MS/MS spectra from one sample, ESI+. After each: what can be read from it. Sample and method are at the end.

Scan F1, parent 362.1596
120.0807 | 13% C8H10N+
132.0807 | 40% C9H10N+
160.0756 | 14% C10H10NO+
166.0861 | 12% C9H12NO2+
178.0861 | 23% C10H12NO2+
202.1226 | 87% C13H16NO+
220.1330 | 12% C13H18NO2+
248.1280 | 100% C14H18NO3+
316.1540 | 10% C18H22NO4+ loss of CH2O2
362.1594 | 24% C19H24NO6+ (precursor)
Call: Ion C19H24NO6+, likely [M+H]+ of C19H23NO6; structure open. RT = 3.4 min

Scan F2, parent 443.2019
154.0861 | 17% C8H12NO2+
184.0967 | 10% C9H14NO3+
298.1282 | 100% C14H20NO6+
299.1300 | 10%
365.1708 | 10% C18H25N2O6+ loss of C2H6O3
379.1858 | 29% C19H27N2O6+ loss of CH2O2 + H2O
383.1816 | 19% C18H27N2O7+ loss of C2H4O2
401.1916 | 32% C18H29N2O8+ loss of C2H2O
425.1914 | 38% C20H29N2O8+ loss of H2O
443.2007 | 45% C20H31N2O9+ (precursor)
Call: Ion C20H31N2O9+, likely [M+H]+ of C20H30N2O9; structure open. RT = 3.3 min

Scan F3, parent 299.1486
69.0335 | 78% C4H5O+
83.0490 | 24% C5H7O+
107.0854 | 42% C8H11+
111.0440 | 24% C6H7O2+
129.0545 | 46% C6H9O3+
135.0803 | 100% C9H11O+
147.0651 | 23% C6H11O4+
206.0633 | 30%
252.0686 | 64%
253.0718 | 42%
Call: Ion C15H23O6+, likely [M+H]+ of C15H22O6; structure open. RT = 3.3 min.
Ranked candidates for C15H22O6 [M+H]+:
Cc1ccc(C2OCC(O)C(C(O)C(O)CO)O2)cc1C (14%)
Cc1ccc(C2OC(CO)C(O)C(C(O)CO)O2)cc1C (11%)
Cc1ccc(C2OCC(O)C(C(O)C(O)CO)O2)c(C)c1 (5%)
other (70%)

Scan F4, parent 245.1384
97.1011 | 18% C7H13+
107.0854 | 100% C8H11+
121.1011 | 17% C9H13+
125.0961 | 27% C8H13O+
147.0804 | 37% C10H11O+ loss of C2H10O4
149.0960 | 84% C10H13O+ loss of C2H8O4
167.1066 | 37% C10H15O2+ loss of C2H6O3
189.1121 | 24% C9H17O4+ loss of C3H4O
205.0834 | 15%
227.1275 | 36% C12H19O4+ loss of H2O
Call: Ion C12H21O5+, likely [M+H]+ of C12H20O5; structure open. RT = 3.3 min

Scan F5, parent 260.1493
79.0542 | 38% C6H7+
93.0698 | 22% C7H9+
121.0647 | 100% C8H9O+
139.0753 | 66% C8H11O2+
147.0803 | 14% C10H11O+
165.0910 | 31% C10H13O2+ loss of C2H9NO3
177.0908 | 24% C11H13O2+ loss of CH9NO3
183.1016 | 30% C10H15O3+ loss of C2H7NO2
205.0859 | 24%
219.0636 | 17%
Call: Ion C12H22NO5+, likely [M+NH4]+ of C12H18O5; structure open. RT = 3.3 min

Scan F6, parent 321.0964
97.0284 | 59% C5H5O2+
151.0389 | 100% C8H7O3+
165.0545 | 26% C9H9O3+
183.0651 | 22% C9H11O4+
207.0649 | 32% C11H11O4+
221.0483 | 12%
239.0579 | 13%
281.0691 | 13%
303.0863 | 28% C16H15O6+ loss of H2O
321.0950 | 55% C16H17O7+ (precursor)
Call: Ion C16H17O7+, likely [M+H]+ of C16H16O7; structure open. RT = 3.3 min

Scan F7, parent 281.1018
81.0699 | 5% C6H9+
141.0545 | 6% C7H9O3+
155.0701 | 7% C8H11O3+
175.0751 | 10% C11H11O2+
183.0651 | 100% C9H11O4+ loss of C5H6O2
184.0714 | 9%
203.0702 | 17% C12H11O3+ loss of C2H6O3
235.0958 | 19% C13H15O4+ loss of CH2O2
263.0909 | 8% C14H15O5+ loss of H2O
281.1017 | 43% C14H17O6+ (precursor)
Call: Ion C14H17O6+, likely [M+H]+ of C14H16O6; structure open. RT = 3.4 min

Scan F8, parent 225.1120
79.0542 | 37% C6H7+
93.0698 | 19% C7H9+
119.0855 | 15% C9H11+
121.0647 | 100% C8H9O+
136.1120 | 20%
139.0753 | 22% C8H11O2+ loss of C4H6O2
163.0726 | 25%
165.0908 | 33% C10H13O2+ loss of C2H4O2
182.1176 | 36%
183.1015 | 70% C10H15O3+ loss of C2H2O
Call: Ion C12H17O4+, likely [M+H]+ of C12H16O4; structure open. RT = 3.3 min

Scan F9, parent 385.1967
180.1018 | 13% C10H14NO2+
198.1124 | 18% C10H16NO3+
240.1229 | 100% C12H18NO4+
255.1339 | 17% C12H19N2O4+
307.1648 | 15% C16H23N2O4+ loss of C2H6O3
321.1804 | 45% C17H25N2O4+ loss of CH2O2 + H2O
325.1750 | 25% C16H25N2O5+ loss of C2H4O2
343.1859 | 51% C16H27N2O6+ loss of C2H2O
367.1861 | 46% C18H27N2O6+ loss of H2O
385.1950 | 52% C18H29N2O7+ (precursor)
Call: C18H29N2O7+ fits the precursor and fragments; [M+H]+ of C18H28N2O7. Structure not assigned. RT = 3.3 min

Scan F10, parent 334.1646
79.0542 | 10% C6H7+
83.0491 | 10% C5H7O+
95.0491 | 17% C6H7O+
105.0699 | 11% C8H9+
121.0647 | 100% C8H9O+
133.0647 | 13% C9H9O+
135.0804 | 9% C9H11O+
161.0596 | 14% C10H9O2+
293.0581 | 10%
334.1653 | 23% C18H24NO5+ (precursor)
Call: The ion is C18H24NO5+. RT = 3.3 min

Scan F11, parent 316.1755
69.0336 | 48% C4H5O+
95.0491 | 25% C6H7O+
102.0914 | 38%
111.0440 | 35% C6H7O2+
129.0546 | 49% C6H9O3+
135.0804 | 100% C9H11O+
147.0651 | 27% C6H11O4+
154.0862 | 41% C8H12NO2+
165.0759 | 47% C6H13O5+
179.0694 | 35%
Call: The ion is C15H26NO6+. RT = 3.3 min

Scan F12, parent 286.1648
86.0964 | 31% C5H12N+
113.0596 | 100% C6H9O2+
128.1070 | 62% C7H14NO+
151.0729 | 13%
156.1019 | 17% C8H14NO2+
163.0729 | 27%
168.1017 | 23% C9H14NO2+
197.0808 | 15% C10H13O4+ loss of C4H11NO
250.1438 | 18% C14H20NO3+ loss of 2 H2O
268.1544 | 15% C14H22NO4+ loss of H2O
Call: Ion C14H24NO5+, likely [M+H]+ of C14H23NO5; structure open. RT = 3.3 min

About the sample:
Species: Alternaria
Instrument: Q Exactive
Study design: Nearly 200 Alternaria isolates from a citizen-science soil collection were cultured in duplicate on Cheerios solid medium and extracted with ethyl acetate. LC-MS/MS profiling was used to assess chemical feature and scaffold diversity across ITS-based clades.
Sample: material: fungal culture extract; extract: ethyl acetate; method: C18 reverse phase, positive ESI, Q Exactive; time: 3 weeks
Title: Chemical and Genetic Fungal Diversity
MassIVE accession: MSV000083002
